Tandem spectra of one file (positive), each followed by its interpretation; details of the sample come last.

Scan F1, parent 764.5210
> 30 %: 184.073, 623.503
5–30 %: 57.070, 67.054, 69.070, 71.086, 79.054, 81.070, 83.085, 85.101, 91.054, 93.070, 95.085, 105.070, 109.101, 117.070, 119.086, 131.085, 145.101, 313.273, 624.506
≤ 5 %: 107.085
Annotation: Ion formula C43H75NO8P+; adduct and structure open. Class: Glycerophospholipids. Eluted at 464 s.
Peak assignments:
- 623.503 C41H67O4+ (loss of C2H8NO4P)
- 313.273 C19H37O3+
- 184.073 C5H15NO4P+
- 145.101 C11H13+
- 131.085 C10H11+
- 119.086 C9H11+
- 117.070 C9H9+
- 109.101 C8H13+
- 107.085 C8H11+
- 105.070 C8H9+
- 95.085 C7H11+
- 93.070 C7H9+
- 91.054 C7H7+
- 85.101 C6H13+
- 83.085 C6H11+
- 81.070 C6H9+
- 79.054 C6H7+
- 71.086 C5H11+
- 69.070 C5H9+
- 67.054 C5H7+
- 57.070 C4H9+

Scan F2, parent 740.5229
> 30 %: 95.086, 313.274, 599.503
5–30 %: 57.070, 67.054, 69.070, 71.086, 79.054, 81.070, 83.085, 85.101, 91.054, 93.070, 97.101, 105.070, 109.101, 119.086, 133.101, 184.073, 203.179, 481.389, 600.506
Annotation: Ion formula C41H75NO8P+; adduct and structure open. Class: Glycerophospholipids. Eluted at 467 s.
Peak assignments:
- 599.503 C39H67O4+ (loss of C2H8NO4P)
- 481.389 C29H53O5+
- 313.274 C19H37O3+
- 203.179 C15H23+
- 184.073 C5H15NO4P+
- 133.101 C10H13+
- 119.086 C9H11+
- 109.101 C8H13+
- 105.070 C8H9+
- 97.101 C7H13+
- 95.086 C7H11+
- 93.070 C7H9+
- 91.054 C7H7+
- 85.101 C6H13+
- 83.085 C6H11+
- 81.070 C6H9+
- 79.054 C6H7+
- 71.086 C5H11+
- 69.070 C5H9+
- 67.054 C5H7+
- 57.070 C4H9+

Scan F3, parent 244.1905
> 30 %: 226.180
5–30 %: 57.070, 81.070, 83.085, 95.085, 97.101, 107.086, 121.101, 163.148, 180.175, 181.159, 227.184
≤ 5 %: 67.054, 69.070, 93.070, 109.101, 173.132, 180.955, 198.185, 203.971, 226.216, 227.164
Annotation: Likely formula C13H25NO3 ([M+H]+, ion C13H26NO3+). Class: Fatty Acyls. Eluted at 468 s.
Peak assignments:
- 226.180 C13H24NO2+ (loss of H2O)
- 198.185 C12H24NO+ (loss of CH2O2)
- 181.159 C12H21O+ (loss of CH5NO2)
- 180.175 C12H22N+ (loss of CH2O2 + H2O)
- 163.148 C12H19+ (loss of CH7NO3)
- 121.101 C9H13+ (loss of C4H13NO3)
- 107.086 C8H11+ (loss of C5H15NO3)
- 97.101 C7H13+ (loss of C6H13NO3)
- 95.085 C7H11+ (loss of C6H15NO3)
- 83.085 C6H11+ (loss of C7H15NO3)
- 81.070 C6H9+ (loss of C7H17NO3)
- 67.054 C5H7+ (loss of C8H19NO3)
- 57.070 C4H9+ (loss of C9H17NO3)
Chance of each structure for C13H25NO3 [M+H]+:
- 13-amino-13-oxotridecanoic acid, NC(=O)CCCCCCCCCCCC(=O)O (in silico): 0.21
- something else: 0.79

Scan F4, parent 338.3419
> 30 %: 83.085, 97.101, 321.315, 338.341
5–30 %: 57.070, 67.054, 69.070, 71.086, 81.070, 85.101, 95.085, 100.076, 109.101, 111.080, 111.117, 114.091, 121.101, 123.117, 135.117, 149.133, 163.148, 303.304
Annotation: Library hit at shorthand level: FA 22:1 amide | C22H43NO | [M+H]+. Double-bond position and branching are not determined. (fatty acid amide). Eluted at 469 s.
Peak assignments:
- 338.341 precursor
- 321.315 C22H41O+ (loss of NH3)
- 303.304 C22H39+ (loss of H2O + NH3)
- 163.148 C12H19+ (loss of C10H25NO)
- 149.133 C11H17+ (loss of C11H27NO)
- 135.117 C10H15+
- 123.117 C9H15+
- 121.101 C9H13+
- 114.091 C6H12NO+
- 111.117 C8H15+
- 111.080 C7H11O+
- 109.101 C8H13+
- 100.076 C5H10NO+
- 97.101 C7H13+
- 95.085 C7H11+
- 85.101 C6H13+
- 83.085 C6H11+
- 81.070 C6H9+
- 71.086 C5H11+
- 69.070 C5H9+
- 67.054 C5H7+
- 57.070 C4H9+

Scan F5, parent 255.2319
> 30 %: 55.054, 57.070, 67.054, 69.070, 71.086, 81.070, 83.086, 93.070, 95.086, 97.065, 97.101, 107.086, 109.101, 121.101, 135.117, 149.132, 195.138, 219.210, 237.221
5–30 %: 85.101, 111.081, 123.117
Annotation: Ion formula C16H31O2+; adduct and structure open. Class: Fatty Acyls. Eluted at 472 s.
Peak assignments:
- 237.221 C16H29O+ (loss of H2O)
- 219.210 C16H27+ (loss of 2 H2O)
- 135.117 C10H15+ (loss of C6H16O2)
- 123.117 C9H15+ (loss of C7H16O2)
- 121.101 C9H13+ (loss of C7H18O2)
- 111.081 C7H11O+ (loss of C9H20O)
- 109.101 C8H13+ (loss of C8H18O2)
- 107.086 C8H11+ (loss of C8H20O2)
- 97.101 C7H13+ (loss of C9H18O2)
- 97.065 C6H9O+ (loss of C10H22O)
- 95.086 C7H11+ (loss of C9H20O2)
- 93.070 C7H9+ (loss of C9H22O2)
- 85.101 C6H13+ (loss of C10H18O2)
- 83.086 C6H11+ (loss of C10H20O2)
- 81.070 C6H9+ (loss of C10H22O2)
- 71.086 C5H11+ (loss of C11H20O2)
- 69.070 C5H9+ (loss of C11H22O2)
- 67.054 C5H7+ (loss of C11H24O2)
- 57.070 C4H9+ (loss of C12H22O2)
- 55.054 C4H7+

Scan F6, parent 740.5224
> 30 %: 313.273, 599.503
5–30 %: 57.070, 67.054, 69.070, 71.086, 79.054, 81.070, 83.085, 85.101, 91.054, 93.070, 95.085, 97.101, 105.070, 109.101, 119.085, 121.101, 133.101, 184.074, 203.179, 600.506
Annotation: Ion formula C41H75NO8P+; adduct and structure open. Class: Glycerophospholipids. Eluted at 479 s.
Peak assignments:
- 599.503 C39H67O4+ (loss of C2H8NO4P)
- 313.273 C19H37O3+
- 203.179 C15H23+
- 184.074 C5H15NO4P+
- 133.101 C10H13+
- 121.101 C9H13+
- 119.085 C9H11+
- 109.101 C8H13+
- 105.070 C8H9+
- 97.101 C7H13+
- 95.085 C7H11+
- 93.070 C7H9+
- 91.054 C7H7+
- 85.101 C6H13+
- 83.085 C6H11+
- 81.070 C6H9+
- 79.054 C6H7+
- 71.086 C5H11+
- 69.070 C5H9+
- 67.054 C5H7+
- 57.070 C4H9+

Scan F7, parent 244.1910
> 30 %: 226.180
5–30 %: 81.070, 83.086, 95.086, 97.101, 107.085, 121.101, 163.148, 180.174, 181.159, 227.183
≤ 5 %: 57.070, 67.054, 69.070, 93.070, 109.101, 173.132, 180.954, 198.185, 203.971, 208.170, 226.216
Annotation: Likely formula C13H25NO3 ([M+H]+, ion C13H26NO3+). Class: Fatty Acyls. Eluted at 480 s.
Peak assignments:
- 226.180 C13H24NO2+ (loss of H2O)
- 198.185 C12H24NO+ (loss of CH2O2)
- 181.159 C12H21O+ (loss of CH5NO2)
- 180.174 C12H22N+ (loss of CH2O2 + H2O)
- 163.148 C12H19+ (loss of CH7NO3)
- 121.101 C9H13+ (loss of C4H13NO3)
- 107.085 C8H11+ (loss of C5H15NO3)
- 97.101 C7H13+ (loss of C6H13NO3)
- 95.086 C7H11+ (loss of C6H15NO3)
- 83.086 C6H11+ (loss of C7H15NO3)
- 81.070 C6H9+ (loss of C7H17NO3)
- 69.070 C5H9+ (loss of C8H17NO3)
Chance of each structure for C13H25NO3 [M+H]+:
- 13-amino-13-oxotridecanoic acid, NC(=O)CCCCCCCCCCCC(=O)O (in silico): 0.21
- something else: 0.79

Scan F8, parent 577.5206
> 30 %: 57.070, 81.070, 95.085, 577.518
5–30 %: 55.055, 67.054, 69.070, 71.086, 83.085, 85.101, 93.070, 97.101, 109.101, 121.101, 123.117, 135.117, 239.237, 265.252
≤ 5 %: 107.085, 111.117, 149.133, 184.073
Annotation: Tentative composition C37H69O4+. Eluted at 480 s.
Peak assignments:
- 577.518 precursor
- 265.252 C18H33O+
- 239.237 C16H31O+
- 149.133 C11H17+
- 135.117 C10H15+
- 123.117 C9H15+
- 121.101 C9H13+
- 111.117 C8H15+
- 109.101 C8H13+
- 107.085 C8H11+
- 97.101 C7H13+
- 95.085 C7H11+
- 93.070 C7H9+
- 85.101 C6H13+
- 83.085 C6H11+
- 81.070 C6H9+
- 71.086 C5H11+
- 69.070 C5H9+
- 67.054 C5H7+
- 57.070 C4H9+
- 55.055 C4H7+

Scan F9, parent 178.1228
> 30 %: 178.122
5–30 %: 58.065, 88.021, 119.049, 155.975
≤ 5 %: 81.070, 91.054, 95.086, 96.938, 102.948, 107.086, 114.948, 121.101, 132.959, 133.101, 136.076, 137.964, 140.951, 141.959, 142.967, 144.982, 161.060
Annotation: Ion formula C11H16NO+; adduct and structure open. Eluted at 481 s.
Peak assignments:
- 178.122 precursor
- 136.076 C8H10NO+ (loss of C3H6)
- 133.101 C10H13+ (loss of CH3NO)
- 121.101 C9H13+ (loss of C2H3NO)
- 119.049 C8H7O+ (loss of C3H9N)
- 107.086 C8H11+ (loss of C3H5NO)
- 95.086 C7H11+ (loss of C4H5NO)
- 91.054 C7H7+ (loss of C4H9NO)
- 81.070 C6H9+ (loss of C5H7NO)
- 58.065 C3H8N+ (loss of C8H8O)
Chance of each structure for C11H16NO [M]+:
- trimethyl(phenacyl)azanium, C[N+](C)(C)CC(=O)c1ccccc1: 0.23
- (3-formylphenyl)methyl-trimethylazanium, C[N+](C)(C)Cc1cccc(C=O)c1: 0.18
- (2-formylphenyl)methyl-trimethylazanium, C[N+](C)(C)Cc1ccccc1C=O: 0.17
- (4-formylphenyl)methyl-trimethylazanium, C[N+](C)(C)Cc1ccc(C=O)cc1: 0.04
- something else: 0.38

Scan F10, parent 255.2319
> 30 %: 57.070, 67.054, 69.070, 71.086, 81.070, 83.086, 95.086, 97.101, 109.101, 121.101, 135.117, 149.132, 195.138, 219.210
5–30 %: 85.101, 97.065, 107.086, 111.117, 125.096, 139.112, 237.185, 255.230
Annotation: Ion formula C16H31O2+; adduct and structure open. Class: Fatty Acyls. Eluted at 483 s.
Peak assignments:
- 255.230 precursor
- 219.210 C16H27+ (loss of 2 H2O)
- 139.112 C9H15O+ (loss of C7H16O)
- 135.117 C10H15+ (loss of C6H16O2)
- 125.096 C8H13O+ (loss of C8H18O)
- 121.101 C9H13+ (loss of C7H18O2)
- 111.117 C8H15+ (loss of C8H16O2)
- 109.101 C8H13+ (loss of C8H18O2)
- 107.086 C8H11+ (loss of C8H20O2)
- 97.101 C7H13+ (loss of C9H18O2)
- 97.065 C6H9O+ (loss of C10H22O)
- 95.086 C7H11+ (loss of C9H20O2)
- 85.101 C6H13+ (loss of C10H18O2)
- 83.086 C6H11+ (loss of C10H20O2)
- 81.070 C6H9+ (loss of C10H22O2)
- 71.086 C5H11+ (loss of C11H20O2)
- 69.070 C5H9+ (loss of C11H22O2)
- 67.054 C5H7+ (loss of C11H24O2)
- 57.070 C4H9+ (loss of C12H22O2)

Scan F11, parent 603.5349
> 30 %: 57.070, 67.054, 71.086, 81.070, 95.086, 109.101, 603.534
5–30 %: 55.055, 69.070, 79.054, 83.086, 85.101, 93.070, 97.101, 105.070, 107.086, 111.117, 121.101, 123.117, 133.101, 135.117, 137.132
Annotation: Likely formula C39H72O5 ([M+H-H2O]+, ion C39H71O4+). Eluted at 484 s.
Peak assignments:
- 603.534 precursor
- 137.132 C10H17+
- 135.117 C10H15+
- 133.101 C10H13+
- 123.117 C9H15+
- 121.101 C9H13+
- 111.117 C8H15+
- 109.101 C8H13+
- 107.086 C8H11+
- 105.070 C8H9+
- 97.101 C7H13+
- 95.086 C7H11+
- 93.070 C7H9+
- 85.101 C6H13+
- 83.086 C6H11+
- 81.070 C6H9+
- 79.054 C6H7+
- 71.086 C5H11+
- 69.070 C5H9+
- 67.054 C5H7+
- 57.070 C4H9+
- 55.055 C4H7+

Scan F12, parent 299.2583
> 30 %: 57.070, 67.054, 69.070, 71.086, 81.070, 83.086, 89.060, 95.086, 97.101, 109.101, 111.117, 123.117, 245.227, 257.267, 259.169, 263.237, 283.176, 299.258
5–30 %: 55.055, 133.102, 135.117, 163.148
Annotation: Ion formula C18H35O3+; adduct and structure open. Eluted at 485 s.
Peak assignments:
- 299.258 precursor
- 263.237 C18H31O+ (loss of 2 H2O)
- 245.227 C18H29+ (loss of 3 H2O)
- 163.148 C12H19+ (loss of C6H16O3)
- 135.117 C10H15+ (loss of C8H20O3)
- 133.102 C10H13+ (loss of C8H22O3)
- 123.117 C9H15+ (loss of C9H20O3)
- 111.117 C8H15+ (loss of C10H20O3)
- 109.101 C8H13+ (loss of C10H22O3)
- 97.101 C7H13+
- 95.086 C7H11+
- 83.086 C6H11+
- 81.070 C6H9+
- 71.086 C5H11+
- 69.070 C5H9+
- 67.054 C5H7+
- 57.070 C4H9+
- 55.055 C4H7+

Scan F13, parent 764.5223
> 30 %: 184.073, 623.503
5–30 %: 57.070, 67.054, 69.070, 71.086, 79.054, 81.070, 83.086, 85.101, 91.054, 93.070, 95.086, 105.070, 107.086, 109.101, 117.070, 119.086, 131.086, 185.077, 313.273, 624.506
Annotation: Ion formula C43H75NO8P+; adduct and structure open. Class: Glycerophospholipids. Eluted at 487 s.
Peak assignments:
- 623.503 C41H67O4+ (loss of C2H8NO4P)
- 313.273 C19H37O3+
- 184.073 C5H15NO4P+
- 131.086 C10H11+
- 119.086 C9H11+
- 117.070 C9H9+
- 109.101 C8H13+
- 107.086 C8H11+
- 105.070 C8H9+
- 95.086 C7H11+
- 93.070 C7H9+
- 91.054 C7H7+
- 85.101 C6H13+
- 83.086 C6H11+
- 81.070 C6H9+
- 79.054 C6H7+
- 71.086 C5H11+
- 69.070 C5H9+
- 67.054 C5H7+
- 57.070 C4H9+

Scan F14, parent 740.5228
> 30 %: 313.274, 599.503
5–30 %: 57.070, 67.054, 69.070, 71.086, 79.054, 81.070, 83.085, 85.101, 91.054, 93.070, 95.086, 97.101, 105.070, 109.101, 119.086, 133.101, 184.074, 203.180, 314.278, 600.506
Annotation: Ion formula C41H75NO8P+; adduct and structure open. Class: Glycerophospholipids. Eluted at 490 s.
Peak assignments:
- 599.503 C39H67O4+ (loss of C2H8NO4P)
- 313.274 C19H37O3+
- 203.180 C15H23+
- 184.074 C5H15NO4P+
- 133.101 C10H13+
- 119.086 C9H11+
- 109.101 C8H13+
- 105.070 C8H9+
- 97.101 C7H13+
- 95.086 C7H11+
- 93.070 C7H9+
- 91.054 C7H7+
- 85.101 C6H13+
- 83.085 C6H11+
- 81.070 C6H9+
- 79.054 C6H7+
- 71.086 C5H11+
- 69.070 C5H9+
- 67.054 C5H7+
- 57.070 C4H9+

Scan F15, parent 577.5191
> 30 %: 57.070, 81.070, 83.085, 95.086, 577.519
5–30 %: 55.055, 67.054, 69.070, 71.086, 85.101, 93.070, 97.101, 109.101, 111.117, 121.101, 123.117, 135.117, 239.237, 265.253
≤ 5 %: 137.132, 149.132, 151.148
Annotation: Tentative composition C37H69O4+. Eluted at 491 s.
Peak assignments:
- 577.519 precursor
- 265.253 C18H33O+
- 239.237 C16H31O+
- 151.148 C11H19+
- 149.132 C11H17+
- 137.132 C10H17+
- 135.117 C10H15+
- 123.117 C9H15+
- 121.101 C9H13+
- 111.117 C8H15+
- 109.101 C8H13+
- 97.101 C7H13+
- 95.086 C7H11+
- 93.070 C7H9+
- 85.101 C6H13+
- 83.085 C6H11+
- 81.070 C6H9+
- 71.086 C5H11+
- 69.070 C5H9+
- 67.054 C5H7+
- 57.070 C4H9+
- 55.055 C4H7+

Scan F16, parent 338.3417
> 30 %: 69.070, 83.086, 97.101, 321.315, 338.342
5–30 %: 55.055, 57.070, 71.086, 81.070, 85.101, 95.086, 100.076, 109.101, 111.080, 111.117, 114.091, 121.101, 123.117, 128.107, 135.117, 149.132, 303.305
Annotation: C22H43NO, seen as [M+H]+: FA 22:1 amide. Class: fatty acid amide. Eluted at 491 s.
Peak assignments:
- 338.342 precursor
- 321.315 C22H41O+ (loss of NH3)
- 303.305 C22H39+ (loss of H2O + NH3)
- 149.132 C11H17+ (loss of C11H27NO)
- 135.117 C10H15+
- 128.107 C7H14NO+
- 123.117 C9H15+
- 121.101 C9H13+
- 114.091 C6H12NO+
- 111.117 C8H15+
- 111.080 C7H11O+
- 109.101 C8H13+
- 100.076 C5H10NO+
- 97.101 C7H13+
- 95.086 C7H11+
- 85.101 C6H13+
- 83.086 C6H11+
- 81.070 C6H9+
- 71.086 C5H11+
- 69.070 C5H9+
- 57.070 C4H9+
- 55.055 C4H7+

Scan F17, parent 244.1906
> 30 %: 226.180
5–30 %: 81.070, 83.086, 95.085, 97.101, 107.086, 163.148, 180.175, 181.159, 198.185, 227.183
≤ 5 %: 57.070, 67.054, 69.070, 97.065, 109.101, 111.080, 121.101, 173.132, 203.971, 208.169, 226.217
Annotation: Likely formula C13H25NO3 ([M+H]+, ion C13H26NO3+). Class: Fatty Acyls. Eluted at 492 s.
Peak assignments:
- 226.180 C13H24NO2+ (loss of H2O)
- 198.185 C12H24NO+ (loss of CH2O2)
- 181.159 C12H21O+ (loss of CH5NO2)
- 180.175 C12H22N+ (loss of CH2O2 + H2O)
- 163.148 C12H19+ (loss of CH7NO3)
- 121.101 C9H13+ (loss of C4H13NO3)
- 111.080 C7H11O+ (loss of C6H15NO2)
- 107.086 C8H11+ (loss of C5H15NO3)
- 97.101 C7H13+ (loss of C6H13NO3)
- 95.085 C7H11+ (loss of C6H15NO3)
- 83.086 C6H11+ (loss of C7H15NO3)
- 81.070 C6H9+ (loss of C7H17NO3)
Chance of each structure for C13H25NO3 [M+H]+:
- 13-amino-13-oxotridecanoic acid, NC(=O)CCCCCCCCCCCC(=O)O (in silico): 0.21
- something else: 0.79

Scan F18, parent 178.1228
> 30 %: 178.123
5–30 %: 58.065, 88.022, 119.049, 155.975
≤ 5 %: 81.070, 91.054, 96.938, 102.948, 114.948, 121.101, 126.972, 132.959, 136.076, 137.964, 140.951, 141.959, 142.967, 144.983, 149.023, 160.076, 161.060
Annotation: Ion formula C11H16NO+; adduct and structure open. Eluted at 493 s.
Peak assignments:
- 178.123 precursor
- 136.076 C8H10NO+ (loss of C3H6)
- 121.101 C9H13+ (loss of C2H3NO)
- 119.049 C8H7O+ (loss of C3H9N)
- 91.054 C7H7+ (loss of C4H9NO)
- 81.070 C6H9+ (loss of C5H7NO)
- 58.065 C3H8N+ (loss of C8H8O)
Chance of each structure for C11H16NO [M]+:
- trimethyl(phenacyl)azanium, C[N+](C)(C)CC(=O)c1ccccc1: 0.23
- (3-formylphenyl)methyl-trimethylazanium, C[N+](C)(C)Cc1cccc(C=O)c1: 0.18
- (2-formylphenyl)methyl-trimethylazanium, C[N+](C)(C)Cc1ccccc1C=O: 0.17
- (4-formylphenyl)methyl-trimethylazanium, C[N+](C)(C)Cc1ccc(C=O)cc1: 0.04
- something else: 0.38

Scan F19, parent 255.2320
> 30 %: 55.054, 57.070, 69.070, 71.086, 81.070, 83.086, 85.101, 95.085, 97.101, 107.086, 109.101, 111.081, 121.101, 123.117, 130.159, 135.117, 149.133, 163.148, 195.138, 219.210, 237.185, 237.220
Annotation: Ion formula C16H31O2+; adduct and structure open. Class: Fatty Acyls. Eluted at 494 s.
Peak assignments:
- 237.220 C16H29O+ (loss of H2O)
- 219.210 C16H27+ (loss of 2 H2O)
- 135.117 C10H15+ (loss of C6H16O2)
- 123.117 C9H15+ (loss of C7H16O2)
- 121.101 C9H13+ (loss of C7H18O2)
- 111.081 C7H11O+ (loss of C9H20O)
- 109.101 C8H13+ (loss of C8H18O2)
- 107.086 C8H11+ (loss of C8H20O2)
- 97.101 C7H13+ (loss of C9H18O2)
- 95.085 C7H11+ (loss of C9H20O2)
- 85.101 C6H13+ (loss of C10H18O2)
- 83.086 C6H11+ (loss of C10H20O2)
- 81.070 C6H9+ (loss of C10H22O2)
- 71.086 C5H11+ (loss of C11H20O2)
- 69.070 C5H9+ (loss of C11H22O2)
- 57.070 C4H9+ (loss of C12H22O2)
- 55.054 C4H7+

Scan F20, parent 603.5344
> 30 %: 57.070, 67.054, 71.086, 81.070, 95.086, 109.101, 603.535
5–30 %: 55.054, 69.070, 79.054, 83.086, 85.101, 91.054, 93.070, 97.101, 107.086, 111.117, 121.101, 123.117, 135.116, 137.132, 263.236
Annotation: Likely formula C39H72O5 ([M+H-H2O]+, ion C39H71O4+). Class: Glycerolipids. Eluted at 495 s.
Peak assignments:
- 603.535 precursor
- 263.236 C18H31O+
- 137.132 C10H17+
- 135.116 C10H15+
- 123.117 C9H15+
- 121.101 C9H13+
- 111.117 C8H15+
- 109.101 C8H13+
- 107.086 C8H11+
- 97.101 C7H13+
- 95.086 C7H11+
- 93.070 C7H9+
- 91.054 C7H7+
- 85.101 C6H13+
- 83.086 C6H11+
- 81.070 C6H9+
- 79.054 C6H7+
- 71.086 C5H11+
- 69.070 C5H9+
- 67.054 C5H7+
- 57.070 C4H9+
- 55.054 C4H7+

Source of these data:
Instrument: Q Exactive
Sample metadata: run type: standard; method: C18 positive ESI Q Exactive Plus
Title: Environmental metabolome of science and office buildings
Keywords: built environment
